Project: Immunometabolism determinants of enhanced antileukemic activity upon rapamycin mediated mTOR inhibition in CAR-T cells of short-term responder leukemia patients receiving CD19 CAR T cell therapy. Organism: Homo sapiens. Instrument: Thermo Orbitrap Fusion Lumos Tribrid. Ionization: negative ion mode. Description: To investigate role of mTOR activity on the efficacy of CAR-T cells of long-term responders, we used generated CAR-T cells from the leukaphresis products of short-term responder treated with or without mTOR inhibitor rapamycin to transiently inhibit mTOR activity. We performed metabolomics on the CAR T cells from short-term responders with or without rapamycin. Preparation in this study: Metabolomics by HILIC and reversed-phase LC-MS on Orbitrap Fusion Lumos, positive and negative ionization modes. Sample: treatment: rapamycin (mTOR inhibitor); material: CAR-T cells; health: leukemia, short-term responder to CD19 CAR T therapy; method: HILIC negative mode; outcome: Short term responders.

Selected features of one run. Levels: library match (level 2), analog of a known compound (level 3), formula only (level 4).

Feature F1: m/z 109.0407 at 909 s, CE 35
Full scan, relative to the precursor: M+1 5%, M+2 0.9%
40.0189 100 C2H2N- (loss of C3H3NO)
41.0030 24 C2HO- (loss of C3H4N2)
41.0143 20
41.9982 100 CNO- (loss of C4H5N)
50.0033 60 C3N- (loss of C2H5NO)
65.9983 73 C3NO- (loss of C2H5N)
67.0187 23 C4H3O- (loss of CH2N2)
68.0139 74 C3H2NO- (loss of C2H3N)
98.8684 10
Annotation?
Composition C5H5N2O-; not identified further.

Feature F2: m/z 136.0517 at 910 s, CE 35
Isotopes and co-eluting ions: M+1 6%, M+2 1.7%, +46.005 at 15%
40.0189 41 C2H2N- (loss of C4H4N2O)
41.0142 31
41.9982 100 CNO- (loss of C5H6N2)
59.0135 52
65.0142 40 C3HN2- (loss of C3H5NO)
65.9983 33 C3NO- (loss of C3H6N2)
67.0299 96 C3H3N2- (loss of C3H3NO)
79.0299 41 C4H3N2- (loss of C2H3NO)
82.0297 22 C4H4NO- (loss of C2H2N2)
109.0404 71 C5H5N2O- (loss of HCN)
What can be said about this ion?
Ion C6H6N3O-, likely [M-H]- of C6H7N3O; structure open.

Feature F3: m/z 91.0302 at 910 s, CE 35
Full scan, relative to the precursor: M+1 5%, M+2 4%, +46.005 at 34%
40.0189 72
44.8997 3
44.9979 15
50.0033 100 C3N- (loss of C2H3N)
54.9071 2
64.0064 16 C3N2-•
64.0190 17 C4H2N- (loss of HCN)
65.0144 5 C3HN2- (loss of C2H2)
72.9929 5
91.0299 91 C5H3N2- (precursor)
Which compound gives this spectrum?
Composition C5H3N2-; not identified further.

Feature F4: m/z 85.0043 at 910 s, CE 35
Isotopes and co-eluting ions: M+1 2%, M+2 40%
40.0063 9
40.0189 21
41.0142 27
41.0223 28
41.9982 100 CNO- (loss of HNCO)
43.0186 4
45.9931 44
50.9568 5
57.9932 14 CNO2- (loss of HCN)
85.0041 59 C2HN2O2- (precursor)
Which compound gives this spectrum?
Composition C2HN2O2-; not identified further.

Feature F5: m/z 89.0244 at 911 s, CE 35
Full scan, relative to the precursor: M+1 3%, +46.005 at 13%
41.0029 36 C2HO- (loss of CH4O2)
41.9982 38
43.0186 100 C2H3O- (loss of CH2O2)
45.9931 55
49.0126 9
59.0136 91 C2H3O2- (loss of CH2O)
62.0033 26
70.0126 9
87.1118 9
89.0242 77 C3H5O3- (precursor)
What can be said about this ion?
Composition C3H5O3-; not identified further.

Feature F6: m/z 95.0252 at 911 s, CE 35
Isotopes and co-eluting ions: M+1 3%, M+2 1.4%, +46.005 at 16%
40.0189 23 C2H2N- (loss of C2HNO)
41.0142 12
41.9982 100 CNO- (loss of C3H3N)
44.0138 31
50.0033 87 C3N- (loss of CH3NO)
65.0142 23 C3HN2- (loss of CH2O)
65.9983 9 C3NO- (loss of CH3N)
68.0139 88 C3H2NO- (loss of HCN)
76.9697 51
95.0248 57 C4H3N2O- (precursor)
What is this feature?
Composition C4H3N2O-; not identified further.

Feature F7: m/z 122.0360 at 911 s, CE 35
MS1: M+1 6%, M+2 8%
40.0189 27 C2H2N- (loss of C3H2N2O)
41.0142 66
41.9982 100 CNO- (loss of C4H4N2)
62.0212 14
65.0143 24 C3HN2- (loss of C2H3NO)
67.0299 23 C3H3N2- (loss of C2HNO)
79.0299 27 C4H3N2- (loss of HNCO)
82.0170 43 C3H2N2O-•
95.0248 28 C4H3N2O- (loss of HCN)
122.0357 36 C5H4N3O- (precursor)
Which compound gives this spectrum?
Ion C5H4N3O-, likely [M-H]- of C5H5N3O; structure open.
Chance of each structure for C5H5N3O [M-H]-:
  3-(1,2,4-oxadiazol-5-yl)propanenitrile, N#CCCc1ncno1 (0.14)
  2-(2-oxo-1H-imidazol-3-yl)acetonitrile, N#CCn1cc[nH]c1=O (0.10)
  N#CCc1cc(=O)[nH][nH]1 (in silico) (0.06)
  other (0.70)

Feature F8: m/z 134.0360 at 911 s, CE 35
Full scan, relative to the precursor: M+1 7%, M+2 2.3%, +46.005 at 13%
40.0189 61 C2H2N- (loss of C4H2N2O)
41.0142 23
41.9982 67 CNO- (loss of C5H4N2)
59.0136 42
64.0064 48 C3N2-•
65.0142 100 C3HN2- (loss of C3H3NO)
65.9983 48 C3NO- (loss of C3H4N2)
91.0298 30 C5H3N2- (loss of HNCO)
107.0247 85 C5H3N2O- (loss of HCN)
134.0357 32 C6H4N3O- (precursor)
Best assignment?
Ion C6H4N3O-, likely [M-H]- of C6H5N3O; structure open.

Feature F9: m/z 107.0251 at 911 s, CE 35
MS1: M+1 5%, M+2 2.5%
40.0189 18 C2H2N- (loss of C3HNO)
41.0142 100
42.0113 9
42.0175 15
64.0064 55 C3N2-•
64.0190 10 C4H2N- (loss of HNCO)
65.0142 71 C3HN2- (loss of C2H2O)
65.9982 77 C3NO- (loss of C2H3N)
66.0095 17
107.0247 12 C5H3N2O- (precursor)
Identity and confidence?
Composition C5H3N2O-; not identified further.

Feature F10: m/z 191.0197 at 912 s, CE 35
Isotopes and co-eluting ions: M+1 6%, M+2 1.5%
41.0029 7 C2HO-
43.0186 5 C2H3O-
57.0343 23 C3H5O-
59.0136 5 C2H3O2- acetate or sugar cross-ring ion
67.0187 10 C4H3O-
85.0292 54 C4H5O2-
87.0085 85 C3H3O3-
111.0085 100 C5H3O3- (loss of CH4O4)
129.0189 3 C5H5O4- (loss of CH2O3)
191.0193 3 C6H7O7- (precursor)
Which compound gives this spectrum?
C6H8O7, seen as [M-H]-. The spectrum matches Citric acid, O=C(O)CC(O)(CC(=O)O)C(=O)O (MSI level 2). Class: Organic acids and derivatives / Carboxylic acids and derivatives.

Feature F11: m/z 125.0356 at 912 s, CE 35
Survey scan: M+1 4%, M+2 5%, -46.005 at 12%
40.0189 64 C2H2N- (loss of C3H3NO2)
41.0030 13 C2HO- (loss of C3H4N2O)
41.0142 23
41.9982 100 CNO- (loss of C4H5NO)
65.0142 14 C3HN2- (loss of C2H4O2)
65.9983 56 C3NO- (loss of C2H5NO)
67.0299 47 C3H3N2- (loss of C2H2O2)
68.0139 15 C3H2NO- (loss of C2H3NO)
119.9631 10
125.0352 11 C5H5N2O2- (precursor)
What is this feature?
Composition C5H5N2O2-; not identified further.

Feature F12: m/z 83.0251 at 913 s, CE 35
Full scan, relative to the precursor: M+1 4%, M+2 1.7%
40.0189 100 C2H2N- (loss of HNCO)
41.0142 52
41.9982 70 CNO- (loss of C2H3N)
65.0142 20 C3HN2- (loss of H2O)
65.9983 10 C3NO- (loss of NH3)
68.0013 7
83.0248 42 C3H3N2O- (precursor)
What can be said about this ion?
Composition C3H3N2O-; not identified further.

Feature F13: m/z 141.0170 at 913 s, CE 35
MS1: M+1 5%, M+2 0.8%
41.9982 2
44.9979 4 CHO2- (loss of C3H5NaO2)
59.0136 100 C2H3O2- (loss of C2H3NaO2)
What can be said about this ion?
Composition C4H6NaO4-; not identified further. Another ion of the same compound would help confirm this.

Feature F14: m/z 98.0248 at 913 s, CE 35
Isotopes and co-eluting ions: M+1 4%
40.0189 100 C2H2N- (loss of C2H2O2)
41.0030 4 C2HO- (loss of C2H3NO)
41.0142 13
41.9982 19 CNO- (loss of C3H4O)
50.0034 4
52.0190 3
66.0096 4
68.0140 2
80.0139 3
98.0245 60 C4H4NO2- (precursor)
Which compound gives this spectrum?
Ion C4H4NO2-, likely [M-H]- of C4H5NO2; structure open.

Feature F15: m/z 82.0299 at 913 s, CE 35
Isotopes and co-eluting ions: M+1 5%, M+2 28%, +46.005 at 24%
40.0189 100 C2H2N- (loss of C2H2O)
41.0030 13 C2HO- (loss of C2H3N)
41.0142 21
45.9928 3
55.0187 3
64.0191 4 C4H2N- (loss of H2O)
65.9983 4 C3NO- (loss of CH4)
66.0095 4
67.0061 4
82.0296 41 C4H4NO- (precursor)
Which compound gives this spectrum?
Composition C4H4NO-; not identified further. Likely class: Organooxygen compounds.

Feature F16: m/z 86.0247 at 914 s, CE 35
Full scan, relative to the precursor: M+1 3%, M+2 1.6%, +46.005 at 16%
40.0189 40 C2H2N- (loss of CH2O2)
41.0030 13 C2HO- (loss of CH3NO)
41.9982 100 CNO- (loss of C2H4O)
43.0186 9 C2H3O- (loss of HNCO)
44.0138 87 CH2NO- (loss of C2H2O)
44.9979 15 CHO2- (loss of C2H3N)
59.0135 12 C2H3O2- (loss of HCN)
68.0138 6 C3H2NO- (loss of H2O)
86.0244 28 C3H4NO2- (precursor)
Identity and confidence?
Composition C3H4NO2-; not identified further.

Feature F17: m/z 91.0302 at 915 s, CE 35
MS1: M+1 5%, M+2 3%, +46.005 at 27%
40.0189 72
44.9979 14
50.0033 100 C3N- (loss of C2H3N)
61.0328 2
64.0064 20 C3N2-•
64.0190 13 C4H2N- (loss of HCN)
65.0142 4 C3HN2- (loss of C2H2)
72.9928 3
74.9698 3
91.0299 78 C5H3N2- (precursor)
Identity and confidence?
Composition C5H3N2-; not identified further.

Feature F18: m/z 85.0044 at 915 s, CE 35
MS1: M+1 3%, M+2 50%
40.0064 14
41.0142 30
41.0223 23
41.9982 100 CNO- (loss of HNCO)
45.9931 51
71.8912 7
85.0041 50 C2HN2O2- (precursor)
What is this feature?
Composition C2HN2O2-; not identified further.

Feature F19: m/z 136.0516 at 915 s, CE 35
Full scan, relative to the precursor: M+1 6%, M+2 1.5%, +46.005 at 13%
40.0189 32 C2H2N- (loss of C4H4N2O)
41.0142 23
41.9982 95 CNO- (loss of C5H6N2)
59.0136 39
65.0142 35 C3HN2- (loss of C3H5NO)
67.0299 100 C3H3N2- (loss of C3H3NO)
79.0300 23 C4H3N2- (loss of C2H3NO)
95.0248 20 C4H3N2O- (loss of C2H3N)
96.0326 21 C4H4N2O-•
109.0405 48 C5H5N2O- (loss of HCN)
Annotation?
Ion C6H6N3O-, likely [M-H]- of C6H7N3O; structure open.

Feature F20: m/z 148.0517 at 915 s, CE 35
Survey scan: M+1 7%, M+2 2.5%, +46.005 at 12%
40.0190 53 C2H2N-
41.9982 77 CNO-
59.0136 43
65.0142 100 C3HN2- (loss of C4H5NO)
65.9982 64 C3NO- (loss of C4H6N2)
67.0301 29 C3H3N2- (loss of C4H3NO)
79.0300 27 C4H3N2- (loss of C3H3NO)
106.0407 34 C5H4N3- (loss of C2H2O)
121.0406 34 C6H5N2O- (loss of HCN)
148.0514 31 C7H6N3O- (precursor)
Best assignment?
Ion C7H6N3O-, likely [M-H]- of C7H7N3O; structure open.
Chance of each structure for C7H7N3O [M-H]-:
  4-amino-6-methyl-2-oxo-1H-pyridine-3-carbonitrile, Cc1cc(N)c(C#N)c(=O)[nH]1 (0.10)
  other (0.90)

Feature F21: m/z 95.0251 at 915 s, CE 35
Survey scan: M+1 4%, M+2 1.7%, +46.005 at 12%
40.0189 26 C2H2N- (loss of C2HNO)
41.0142 13
41.9982 97 CNO- (loss of C3H3N)
44.0139 32
50.0033 100 C3N- (loss of CH3NO)
65.0142 30 C3HN2- (loss of CH2O)
65.9983 13 C3NO- (loss of CH3N)
68.0139 74 C3H2NO- (loss of HCN)
76.9698 78
95.0248 54 C4H3N2O- (precursor)
Identity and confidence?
Ion C4H3N2O-, likely [M-H]- of C4H4N2O; structure open.
Chance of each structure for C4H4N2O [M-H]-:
  N-(2-cyanoethenyl)formamide, N#CC=CNC=O (0.12)
  1H-pyrimidin-6-one, O=c1ccnc[nH]1 (0.05)
  OC=C1C=NN=C1 (0.03)
  other (0.80)

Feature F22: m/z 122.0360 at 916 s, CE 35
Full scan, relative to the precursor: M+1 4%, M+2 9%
40.0189 37 C2H2N- (loss of C3H2N2O)
41.0142 68
41.9982 100 CNO- (loss of C4H4N2)
59.0136 28
60.0170 27
62.0212 26
65.0142 27 C3HN2- (loss of C2H3NO)
79.0299 24 C4H3N2- (loss of HNCO)
82.0170 38 C3H2N2O-•
122.0356 30 C5H4N3O- (precursor)
What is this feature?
Ion C5H4N3O-, likely [M-H]- of C5H5N3O; structure open.
Chance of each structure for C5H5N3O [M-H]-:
  3-(1,2,4-oxadiazol-5-yl)propanenitrile, N#CCCc1ncno1 (0.14)
  2-(2-oxo-1H-imidazol-3-yl)acetonitrile, N#CCn1cc[nH]c1=O (0.10)
  N#CCc1cc(=O)[nH][nH]1 (in silico) (0.06)
  other (0.70)

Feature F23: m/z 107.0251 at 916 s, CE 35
40.0190 9 C2H2N- (loss of C3HNO)
41.0142 100
42.0112 14
42.0175 17
64.0064 49 C3N2-•
65.0142 81 C3HN2- (loss of C2H2O)
65.9983 42 C3NO- (loss of C2H3N)
66.0095 13
66.0177 6
107.0247 10 C5H3N2O- (precursor)
What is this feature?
Composition C5H3N2O-; not identified further.

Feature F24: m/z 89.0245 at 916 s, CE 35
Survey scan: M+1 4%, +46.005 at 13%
41.0029 47 C2HO- (loss of CH4O2)
41.9982 35
43.0186 100 C2H3O- (loss of CH2O2)
45.9559 10
45.9931 64
50.0034 12
59.0136 84 C2H3O2- (loss of CH2O)
60.9929 14 CHO3- (loss of C2H4)
62.0033 88
89.0242 64 C3H5O3- (precursor)
Identity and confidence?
Composition C3H5O3-; not identified further.

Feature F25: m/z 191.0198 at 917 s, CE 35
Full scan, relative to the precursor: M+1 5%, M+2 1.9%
41.0030 6 C2HO-
41.9982 9
57.0343 22 C3H5O-
59.0136 8 C2H3O2- acetate or sugar cross-ring ion
65.0142 5
67.0187 9 C4H3O-
85.0292 55 C4H5O2-
87.0085 95 C3H3O3-
111.0085 100 C5H3O3- (loss of CH4O4)
129.0190 5 C5H5O4- (loss of CH2O3)
Annotation?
[M-H]-, C6H8O7, O=C(O)CC(O)(CC(=O)O)C(=O)O, Citric acid [level 2]. (Carboxylic acids and derivatives)

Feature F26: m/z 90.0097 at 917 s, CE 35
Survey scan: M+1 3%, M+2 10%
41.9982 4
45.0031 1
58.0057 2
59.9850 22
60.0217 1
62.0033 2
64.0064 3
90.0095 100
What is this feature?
Unknown.

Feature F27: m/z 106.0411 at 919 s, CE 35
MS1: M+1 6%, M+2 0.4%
40.0064 4
40.0189 5 C2H2N- (loss of C3H2N2)
41.0142 100
42.0112 9
42.0175 17
64.0064 37 C3N2-•
64.0190 6 C4H2N- (loss of CH2N2)
65.0142 83 C3HN2- (loss of C2H3N)
65.9982 24
66.0095 16
What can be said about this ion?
Composition C5H4N3-; not identified further.
